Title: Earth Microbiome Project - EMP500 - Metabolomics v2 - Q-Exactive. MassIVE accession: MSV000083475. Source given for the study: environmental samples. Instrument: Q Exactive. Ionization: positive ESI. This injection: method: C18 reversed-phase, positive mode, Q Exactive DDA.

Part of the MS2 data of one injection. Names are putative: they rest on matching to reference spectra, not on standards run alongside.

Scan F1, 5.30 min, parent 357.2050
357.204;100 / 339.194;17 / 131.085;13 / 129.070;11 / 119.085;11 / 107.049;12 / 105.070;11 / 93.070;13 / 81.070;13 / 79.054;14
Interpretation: The ion is C20H30NaO4+. Another ion of the same compound would help confirm this. Confidence 0.98.
Fragment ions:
357.204 C20H30NaO4+ precursor
339.194 C20H28NaO3+ (H2O lost)
131.085 C10H11+
129.070 C10H9+
119.085 C9H11+
107.049 C7H7O+
105.070 C8H9+
93.070 C7H9+
81.070 C6H9+
79.054 C6H7+

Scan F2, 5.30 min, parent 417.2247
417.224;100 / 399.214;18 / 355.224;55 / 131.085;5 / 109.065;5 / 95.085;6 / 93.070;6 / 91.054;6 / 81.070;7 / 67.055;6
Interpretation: C22H34NaO6+; most likely C22H34O6 as [M+Na]+. No structure assigned. Confidence 0.97.
Fragment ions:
417.224 C22H34NaO6+ precursor
399.214 C22H32NaO5+ (H2O lost)
355.224 C21H32NaO3+ (CH2O3 lost)
131.085 C10H11+
109.065 C7H9O+
95.085 C7H11+
93.070 C7H9+
91.054 C7H7+
81.070 C6H9+
67.055 C5H7+

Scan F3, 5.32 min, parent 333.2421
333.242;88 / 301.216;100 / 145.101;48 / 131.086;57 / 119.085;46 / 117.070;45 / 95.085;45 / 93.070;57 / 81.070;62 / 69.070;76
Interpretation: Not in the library, but it fragments like 7-hydroxy-1,4a-dimethyl-9-oxo-7-propan-2-yl-2,3,4,4b,5,6,10,10a-octahydrophenanthrene-1-carboxylic acid (CC(C)C1(O)C=C2C(=O)CC3C(C)(C(=O)O)CCCC3(C)C2CC1) offset by -1.9793 = +CH2 -O. 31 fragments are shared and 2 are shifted. Likely C21H32O3, observed as [M+H]+. The link is tentative.
Fragment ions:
333.242 C21H33O3+ precursor
145.101 C11H13+
131.086 C10H11+
119.085 C9H11+
117.070 C9H9+
95.085 C7H11+
93.070 C7H9+
81.070 C6H9+
69.070 C5H9+

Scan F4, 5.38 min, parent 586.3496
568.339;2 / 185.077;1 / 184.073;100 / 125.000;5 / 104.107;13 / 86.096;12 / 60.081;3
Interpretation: [M+H]+ of PC 22:4, C30H52NO8P. Confidence 0.95.
Fragment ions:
184.073 C5H15NO4P+
125.000 C2H6O4P+
104.107 C5H14NO+
86.096 C5H12N+

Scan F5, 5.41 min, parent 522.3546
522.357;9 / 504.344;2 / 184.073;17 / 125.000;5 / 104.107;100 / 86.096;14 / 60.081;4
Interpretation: The ion is C26H53NO7P+. Class: Glycerophospholipids. Confidence 1.00.
Fragment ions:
522.357 C26H53NO7P+ precursor
184.073 C5H15NO4P+
125.000 C2H6O4P+
104.107 C5H14NO+
86.096 C5H12N+
60.081 C3H10N+

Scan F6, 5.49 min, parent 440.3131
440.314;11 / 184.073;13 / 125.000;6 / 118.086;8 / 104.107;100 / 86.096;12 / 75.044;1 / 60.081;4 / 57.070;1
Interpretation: C21H47NO6P+; most likely C21H46NO6P as [M+H]+. No structure assigned. Class: Glycerophospholipids. Confidence 0.98.
Fragment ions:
440.314 C21H47NO6P+ precursor
184.073 C5H15NO4P+
125.000 C2H6O4P+
118.086 C5H12NO2+
104.107 C5H14NO+
86.096 C5H12N+
60.081 C3H10N+

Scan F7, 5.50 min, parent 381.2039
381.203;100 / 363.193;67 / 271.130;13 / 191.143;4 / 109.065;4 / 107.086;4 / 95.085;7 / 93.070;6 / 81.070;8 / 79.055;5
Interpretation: C22H30NaO4+; most likely C22H30O4 as [M+Na]+. No structure assigned. Confidence 0.94.
Ranked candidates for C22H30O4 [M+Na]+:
delta(9)-Tetrahydrocannabinolic acid, CCCCCc1cc2c(c(O)c1C(=O)O)C1C=C(C)CCC1C(C)(C)O2: 0.21
13-epi-13-J4-NeuroP, CCC1C(=O)C=CC1C=CC(O)CC=CCC=CCC=CCCC(=O)O: 0.06
Cannabidiolic acid, C=C(C)C1CCC(C)=CC1c1c(O)cc(CCCCC)c(C(=O)O)c1O: 0.05
20-epi-20-A4-NeuroP, CCC(O)C=CC1C=CC(=O)C1CC=CCC=CCC=CCCC(=O)O: 0.05
13-epi-13-A4-NeuroP, CCC1C=CC(=O)C1C=CC(O)CC=CCC=CCC=CCCC(=O)O: 0.04
not listed: 0.59
Fragment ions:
381.203 C22H30NaO4+ precursor
363.193 C22H28NaO3+ (H2O lost)
271.130 C15H20NaO3+
191.143 C13H19O+
109.065 C7H9O+
107.086 C8H11+
95.085 C7H11+
93.070 C7H9+
81.070 C6H9+
79.055 C6H7+

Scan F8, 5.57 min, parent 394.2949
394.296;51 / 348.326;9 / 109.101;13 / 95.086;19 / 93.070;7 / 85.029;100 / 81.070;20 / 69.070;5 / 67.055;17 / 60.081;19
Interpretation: acylcarnitine; CAR 16:3; C23H39NO4; [M+H]+. The chain is known only by its carbons and double bonds.
Fragment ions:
394.296 C23H40NO4+ precursor
109.101 C8H13+
95.086 C7H11+
93.070 C7H9+
85.029 C4H5O2+
81.070 C6H9+
69.070 C5H9+
67.055 C5H7+
60.081 C3H10N+

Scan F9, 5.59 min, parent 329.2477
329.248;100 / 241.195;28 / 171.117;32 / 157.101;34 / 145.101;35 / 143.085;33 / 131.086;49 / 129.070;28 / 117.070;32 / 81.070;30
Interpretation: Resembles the [M+H]+ spectrum of FA 20:5 ethyl ester (m/z 331.2632); the precursor differs by -H2. (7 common, 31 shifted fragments) So [M+H]+ of C22H32O2. Likely change: two fewer hydrogens (one more ring or double bond). The scaffold is a hypothesis.
Fragment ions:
329.248 C22H33O2+ precursor
241.195 C18H25+ (C4H8O2 lost)
171.117 C13H15+
157.101 C12H13+
145.101 C11H13+
143.085 C11H11+
131.086 C10H11+
129.070 C10H9+
117.070 C9H9+
81.070 C6H9+

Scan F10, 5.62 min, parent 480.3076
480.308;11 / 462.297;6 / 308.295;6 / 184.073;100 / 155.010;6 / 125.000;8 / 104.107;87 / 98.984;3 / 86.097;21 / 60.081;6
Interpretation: lysophosphatidylcholine; LPC 15:1; C23H46NO7P; [M+H]+. The chain is known only by its carbons and double bonds.
Fragment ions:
480.308 C23H47NO7P+ precursor
462.297 C23H45NO6P+ (H2O lost)
308.295 C20H38NO+
184.073 C5H15NO4P+
155.010 C3H8O5P+
125.000 C2H6O4P+
104.107 C5H14NO+
86.097 C5H12N+
60.081 C3H10N+

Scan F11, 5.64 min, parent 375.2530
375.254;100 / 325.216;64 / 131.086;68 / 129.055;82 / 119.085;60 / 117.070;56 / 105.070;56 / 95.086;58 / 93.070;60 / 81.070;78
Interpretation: Level 3: related to the [M+H-2H2O]+ ion of cholic acid, CC(CCC(=O)O)C1CCC2C3C(O)CC4CC(O)CCC4(C)C3CC(O)C12C, with +O -CH2 (+1.9793 Da). 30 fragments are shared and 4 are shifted. That gives C23H35O4+. Treat the relationship as a lead only.
Fragment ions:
375.254 C23H35O4+ precursor
131.086 C10H11+
119.085 C9H11+
117.070 C9H9+
105.070 C8H9+
95.086 C7H11+
93.070 C7H9+
81.070 C6H9+

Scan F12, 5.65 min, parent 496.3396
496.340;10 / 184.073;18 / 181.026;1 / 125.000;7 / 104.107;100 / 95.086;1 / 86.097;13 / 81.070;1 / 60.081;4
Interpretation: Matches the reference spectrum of LPC 16:0: C24H50NO7P, ion [M+H]+. Class: lysophosphatidylcholine.
Fragment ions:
496.340 C24H51NO7P+ precursor
184.073 C5H15NO4P+
125.000 C2H6O4P+
104.107 C5H14NO+
86.097 C5H12N+
60.081 C3H10N+

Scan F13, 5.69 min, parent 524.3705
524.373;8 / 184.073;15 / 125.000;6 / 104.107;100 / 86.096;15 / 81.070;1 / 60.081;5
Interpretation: The ion is C26H55NO7P+. Class: Glycerophospholipids. Confidence 1.00.
Fragment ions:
524.373 C26H55NO7P+ precursor
184.073 C5H15NO4P+
125.000 C2H6O4P+
104.107 C5H14NO+
86.096 C5H12N+
60.081 C3H10N+

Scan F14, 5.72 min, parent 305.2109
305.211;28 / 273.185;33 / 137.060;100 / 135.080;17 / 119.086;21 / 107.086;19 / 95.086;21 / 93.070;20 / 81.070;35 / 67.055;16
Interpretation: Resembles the [M+H]+ spectrum of Norethandrolone (CCC1(O)CCC2C3CCC4=CC(=O)CCC4C3CCC21C, m/z 303.2319); the precursor differs by +O -CH2. 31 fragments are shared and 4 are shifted. Ion C19H29O3+, neutral C19H28O3. Treat the relationship as a lead only.
Fragment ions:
305.211 C19H29O3+ precursor
137.060 C8H9O2+
135.080 C9H11O+
119.086 C9H11+
107.086 C8H11+
95.086 C7H11+
93.070 C7H9+
81.070 C6H9+
67.055 C5H7+

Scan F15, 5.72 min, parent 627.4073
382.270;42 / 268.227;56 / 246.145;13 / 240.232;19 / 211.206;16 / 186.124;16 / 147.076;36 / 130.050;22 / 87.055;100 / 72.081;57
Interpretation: C30H55N6O8+; most likely C30H54N6O8 as [M+H]+. No structure assigned. Confidence 0.99.
Ranked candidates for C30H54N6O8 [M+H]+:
CCCCCCCCCCCCCC(=O)NCC(=O)NC(CC(N)=O)C(=O)NC(C(=O)NC(CCC(N)=O)C(=O)O)C(C)C (in silico): 0.18
not listed: 0.82
Fragment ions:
382.270 C20H36N3O4+
268.227 C16H30NO2+
246.145 C10H20N3O4+
240.232 C15H30NO+
211.206 C14H27O+
186.124 C8H16N3O2+
147.076 C5H11N2O3+
130.050 C5H8NO3+
87.055 C3H7N2O+
72.081 C4H10N+

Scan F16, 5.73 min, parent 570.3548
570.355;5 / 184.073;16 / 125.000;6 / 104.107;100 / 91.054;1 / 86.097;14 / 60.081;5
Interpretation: C30H53NO7P+; most likely C30H52NO7P as [M+H]+. No structure assigned. Class: Glycerophospholipids. Confidence 0.97.
Fragment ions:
570.355 C30H53NO7P+ precursor
184.073 C5H15NO4P+
125.000 C2H6O4P+
104.107 C5H14NO+
86.097 C5H12N+
60.081 C3H10N+

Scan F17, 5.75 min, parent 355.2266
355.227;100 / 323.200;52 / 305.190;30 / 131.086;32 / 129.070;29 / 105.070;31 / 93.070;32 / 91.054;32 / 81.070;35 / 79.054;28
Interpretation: The ion is C23H31O3+. Confidence 1.00.
Fragment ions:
355.227 C23H31O3+ precursor
323.200 C22H27O2+ (CH4O lost)
305.190 C22H25O+ (CH6O2 lost)
131.086 C10H11+
129.070 C10H9+
105.070 C8H9+
93.070 C7H9+
91.054 C7H7+
81.070 C6H9+
79.054 C6H7+

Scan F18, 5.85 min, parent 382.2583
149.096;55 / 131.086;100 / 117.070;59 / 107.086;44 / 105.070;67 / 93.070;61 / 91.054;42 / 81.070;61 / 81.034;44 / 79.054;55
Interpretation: C21H36NO5+; most likely C21H32O5 as [M+NH4]+. No structure assigned. Confidence 0.96.
Fragment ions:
149.096 C10H13O+
131.086 C10H11+
117.070 C9H9+
107.086 C8H11+
105.070 C8H9+
93.070 C7H9+
91.054 C7H7+
81.070 C6H9+
81.034 C5H5O+
79.054 C6H7+

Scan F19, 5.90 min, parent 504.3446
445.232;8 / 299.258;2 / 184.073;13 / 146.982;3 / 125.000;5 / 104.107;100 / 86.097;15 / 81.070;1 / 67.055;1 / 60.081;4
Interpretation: C26H51NO6P+; most likely C26H50NO6P as [M+H]+. No structure assigned. Class: Glycerophospholipids. Confidence 0.91.
Fragment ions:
184.073 C5H15NO4P+
125.000 C2H6O4P+
104.107 C5H14NO+
86.097 C5H12N+
60.081 C3H10N+

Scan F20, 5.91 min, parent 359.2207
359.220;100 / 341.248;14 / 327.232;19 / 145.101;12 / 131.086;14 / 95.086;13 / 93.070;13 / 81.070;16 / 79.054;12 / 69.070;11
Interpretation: Level 3: related to the [M+H-H2O]+ ion of Gitoxigenin, CC12CCC(O)CC1CCC1C2CCC2(C)C(C3=CC(=O)OC3)C(O)CC12O, with -CH2 (-14.0157 Da). (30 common, 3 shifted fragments) That gives C22H31O4+. Treat the relationship as a lead only.
Fragment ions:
359.220 C22H31O4+ precursor
145.101 C11H13+
131.086 C10H11+
95.086 C7H11+
93.070 C7H9+
81.070 C6H9+
79.054 C6H7+

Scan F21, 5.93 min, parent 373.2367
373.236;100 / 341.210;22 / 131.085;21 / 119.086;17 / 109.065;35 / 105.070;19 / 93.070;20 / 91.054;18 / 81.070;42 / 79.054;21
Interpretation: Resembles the [M+H]+ spectrum of Canrenoic acid (CC12CCC(=O)C=C1C=CC1C2CCC2(C)C1CCC2(O)CCC(=O)O, m/z 359.2217); the precursor differs by +CH2. (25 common, 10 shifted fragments) Likely C23H32O4, observed as [M+H]+. The formula is firmer than the structure.
Fragment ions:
373.236 C23H33O4+ precursor
131.085 C10H11+
119.086 C9H11+
109.065 C7H9O+
105.070 C8H9+
93.070 C7H9+
91.054 C7H7+
81.070 C6H9+
79.054 C6H7+

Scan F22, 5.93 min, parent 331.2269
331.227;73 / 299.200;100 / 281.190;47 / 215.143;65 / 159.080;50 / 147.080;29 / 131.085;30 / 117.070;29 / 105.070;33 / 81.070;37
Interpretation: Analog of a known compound (CCCCC=CC=CC1=C(C=CCCCCC(=O)O)CCC1=O); mass difference +14.0157, +CH2. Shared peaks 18, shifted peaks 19. That gives C21H30O3 ([M+H]+). Most simply one more CH2 (methylated form or homolog), position undetermined. Treat the relationship as a lead only.
Fragment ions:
331.227 C21H31O3+ precursor
299.200 C20H27O2+ (CH4O lost)
281.190 C20H25O+ (CH6O2 lost)
215.143 C15H19O+
159.080 C11H11O+
147.080 C10H11O+
131.085 C10H11+
117.070 C9H9+
105.070 C8H9+
81.070 C6H9+

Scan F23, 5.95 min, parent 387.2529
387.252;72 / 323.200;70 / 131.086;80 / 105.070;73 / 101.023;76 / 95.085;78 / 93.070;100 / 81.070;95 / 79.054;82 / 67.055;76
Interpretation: [M+H]+ of C24H34O4. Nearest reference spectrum Bufalin, C12(C)CCC(O)CC1CCC1C2CCC2(C)C(c3ccc(=O)oc3)CCC12O; the fit is partial, so an isomer is as likely. Class: Steroids and steroid derivatives.
Fragment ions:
387.252 C24H35O4+ precursor
131.086 C10H11+
105.070 C8H9+
95.085 C7H11+
93.070 C7H9+
81.070 C6H9+
79.054 C6H7+
67.055 C5H7+

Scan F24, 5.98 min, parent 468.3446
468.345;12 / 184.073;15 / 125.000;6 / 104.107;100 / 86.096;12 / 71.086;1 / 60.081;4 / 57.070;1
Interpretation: The ion is C23H51NO6P+. Class: Glycerophospholipids. May be an in-source fragment. Confidence 0.99.
Fragment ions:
468.345 C23H51NO6P+ precursor
184.073 C5H15NO4P+
125.000 C2H6O4P+
104.107 C5H14NO+
86.096 C5H12N+
60.081 C3H10N+

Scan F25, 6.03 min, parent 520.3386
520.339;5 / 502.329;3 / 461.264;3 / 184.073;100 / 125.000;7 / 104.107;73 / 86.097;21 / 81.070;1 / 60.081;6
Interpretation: C26H51NO7P+; most likely C26H50NO7P as [M+H]+. No structure assigned. Class: Glycerophospholipids. Confidence 0.97.
Fragment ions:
520.339 C26H51NO7P+ precursor
184.073 C5H15NO4P+
125.000 C2H6O4P+
104.107 C5H14NO+
86.097 C5H12N+
60.081 C3H10N+

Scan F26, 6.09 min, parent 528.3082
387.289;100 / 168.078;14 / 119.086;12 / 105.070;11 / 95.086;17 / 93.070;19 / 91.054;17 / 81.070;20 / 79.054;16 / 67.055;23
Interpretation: lysophosphatidylethanolamine; LPE 22:5; C27H46NO7P; [M+H]+.
Fragment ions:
387.289 C25H39O3+
168.078 C5H15NO3P+
119.086 C9H11+
105.070 C8H9+
95.086 C7H11+
93.070 C7H9+
91.054 C7H7+
81.070 C6H9+
79.054 C6H7+
67.055 C5H7+

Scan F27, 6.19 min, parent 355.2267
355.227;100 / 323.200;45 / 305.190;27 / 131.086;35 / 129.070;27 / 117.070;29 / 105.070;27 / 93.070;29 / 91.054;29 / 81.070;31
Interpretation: The ion is C23H31O3+. Confidence 1.00.
Fragment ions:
355.227 C23H31O3+ precursor
323.200 C22H27O2+ (CH4O lost)
305.190 C22H25O+ (CH6O2 lost)
131.086 C10H11+
129.070 C10H9+
117.070 C9H9+
105.070 C8H9+
93.070 C7H9+
91.054 C7H7+
81.070 C6H9+

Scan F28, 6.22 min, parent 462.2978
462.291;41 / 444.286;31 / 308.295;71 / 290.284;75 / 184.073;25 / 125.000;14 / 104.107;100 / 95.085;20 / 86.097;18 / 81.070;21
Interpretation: The ion is C23H45NO6P+. Class: Glycerophospholipids. Confidence 0.95.
Fragment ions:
444.286 C23H43NO5P+ (H2O lost)
308.295 C20H38NO+
290.284 C20H36N+
184.073 C5H15NO4P+
125.000 C2H6O4P+
104.107 C5H14NO+
95.085 C7H11+
86.097 C5H12N+
81.070 C6H9+

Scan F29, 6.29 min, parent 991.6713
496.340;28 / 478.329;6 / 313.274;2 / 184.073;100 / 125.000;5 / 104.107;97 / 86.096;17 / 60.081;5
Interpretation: The ion is C48H101N2O14P2+. Class: Glycerophospholipids. Confidence 0.98.
Fragment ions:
496.340 C24H51NO7P+
478.329 C24H49NO6P+
184.073 C5H15NO4P+
125.000 C2H6O4P+
104.107 C5H14NO+
86.096 C5H12N+
60.081 C3H10N+

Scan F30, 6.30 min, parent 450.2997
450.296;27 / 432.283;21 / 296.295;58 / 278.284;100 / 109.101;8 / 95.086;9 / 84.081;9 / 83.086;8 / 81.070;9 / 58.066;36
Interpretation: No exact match. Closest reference: LPE O-16:1 ([M+H]+ 438.2979), shifted by +12.0000 (+C). 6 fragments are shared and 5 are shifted. So [M+H]+ of C22H44NO6P. The scaffold is a hypothesis.
Fragment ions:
450.296 C22H45NO6P+ precursor
296.295 C19H38NO+
278.284 C19H36N+
109.101 C8H13+
95.086 C7H11+
84.081 C5H10N+
83.086 C6H11+
81.070 C6H9+

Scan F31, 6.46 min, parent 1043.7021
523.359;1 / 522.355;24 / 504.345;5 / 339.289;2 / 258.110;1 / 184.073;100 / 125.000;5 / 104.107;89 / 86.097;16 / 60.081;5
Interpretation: The ion is C52H105N2O14P2+. Class: Glycerophospholipids. Confidence 0.99.
Fragment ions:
504.345 C26H51NO6P+
184.073 C5H15NO4P+
125.000 C2H6O4P+
104.107 C5H14NO+
86.097 C5H12N+
60.081 C3H10N+

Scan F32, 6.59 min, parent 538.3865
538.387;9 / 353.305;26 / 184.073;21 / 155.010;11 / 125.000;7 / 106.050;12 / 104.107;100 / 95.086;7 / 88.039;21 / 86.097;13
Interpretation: C27H57NO7P+; most likely C27H56NO7P as [M+H]+. No structure assigned. Class: Glycerophospholipids. Confidence 0.92.
Fragment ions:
538.387 C27H57NO7P+ precursor
353.305 C22H41O3+
184.073 C5H15NO4P+
155.010 C3H8O5P+
125.000 C2H6O4P+
106.050 C3H8NO3+
104.107 C5H14NO+
95.086 C7H11+
88.039 C3H6NO2+
86.097 C5H12N+

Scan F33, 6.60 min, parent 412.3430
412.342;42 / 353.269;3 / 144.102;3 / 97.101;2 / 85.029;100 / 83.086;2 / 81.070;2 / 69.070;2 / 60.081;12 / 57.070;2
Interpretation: acylcarnitine; CAR 17:1; C24H45NO4; [M+H]+.
Fragment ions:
412.342 C24H46NO4+ precursor
85.029 C4H5O2+
60.081 C3H10N+

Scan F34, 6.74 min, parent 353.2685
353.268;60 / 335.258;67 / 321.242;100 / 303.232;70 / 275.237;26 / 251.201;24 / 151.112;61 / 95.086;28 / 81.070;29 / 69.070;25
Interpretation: Level 3: related to the [M+H]+ ion of Isomuronic acid, CC(=O)CCCCCCCCCCCCCC1OC(=O)C(C)=C1C(=O)O, with +H2 -O (-13.9793 Da). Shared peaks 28, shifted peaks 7. That gives C21H36O4 ([M+H]+). The formula is firmer than the structure.
Fragment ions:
353.268 C21H37O4+ precursor
335.258 C21H35O3+ (H2O lost)
321.242 C20H33O3+ (CH4O lost)
303.232 C20H31O2+ (CH6O2 lost)
275.237 C19H31O+ (C2H6O3 lost)
95.086 C7H11+
81.070 C6H9+
69.070 C5H9+

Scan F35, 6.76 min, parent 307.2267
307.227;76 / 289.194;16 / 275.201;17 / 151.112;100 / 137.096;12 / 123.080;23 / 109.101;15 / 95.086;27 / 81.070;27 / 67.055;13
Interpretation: Level 3: related to FA 18:4 ethyl ester, with +O -CH2 (+1.9793 Da). (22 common, 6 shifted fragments) So [M+H]+ of C19H30O3. The scaffold is a hypothesis.
Fragment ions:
307.227 C19H31O3+ precursor
151.112 C10H15O+
137.096 C9H13O+
123.080 C8H11O+
109.101 C8H13+
95.086 C7H11+
81.070 C6H9+
67.055 C5H7+

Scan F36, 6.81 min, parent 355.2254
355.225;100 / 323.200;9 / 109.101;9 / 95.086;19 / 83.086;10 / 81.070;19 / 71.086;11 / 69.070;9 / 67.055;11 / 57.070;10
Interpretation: Tentative composition C21H32NaO3+. Confidence 0.76.
Fragment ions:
355.225 C21H32NaO3+ precursor
109.101 C8H13+
95.086 C7H11+
83.086 C6H11+
81.070 C6H9+
71.086 C5H11+
69.070 C5H9+
67.055 C5H7+
57.070 C4H9+

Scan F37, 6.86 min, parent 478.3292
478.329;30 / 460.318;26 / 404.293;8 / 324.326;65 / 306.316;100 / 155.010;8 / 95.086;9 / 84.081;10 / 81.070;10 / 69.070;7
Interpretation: [M+H]+ of LPE O-19:2, C24H48NO6P. Confidence 0.91.
Fragment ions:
478.329 C24H49NO6P+ precursor
460.318 C24H47NO5P+ (H2O lost)
404.293 C21H43NO4P+ (C3H6O2 lost)
324.326 C21H42NO+
306.316 C21H40N+
155.010 C3H8O5P+
95.086 C7H11+
84.081 C5H10N+
81.070 C6H9+
69.070 C5H9+

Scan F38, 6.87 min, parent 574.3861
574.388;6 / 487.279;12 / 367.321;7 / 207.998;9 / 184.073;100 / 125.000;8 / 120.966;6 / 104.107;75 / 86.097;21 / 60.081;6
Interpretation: Fragments are those of a lysophosphatidylcholine. Mass fits LPC 22:3, C30H56NO7P, as [M+H]+.
Fragment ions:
574.388 C30H57NO7P+ precursor
367.321 C23H43O3+
184.073 C5H15NO4P+
125.000 C2H6O4P+
104.107 C5H14NO+
86.097 C5H12N+
60.081 C3H10N+
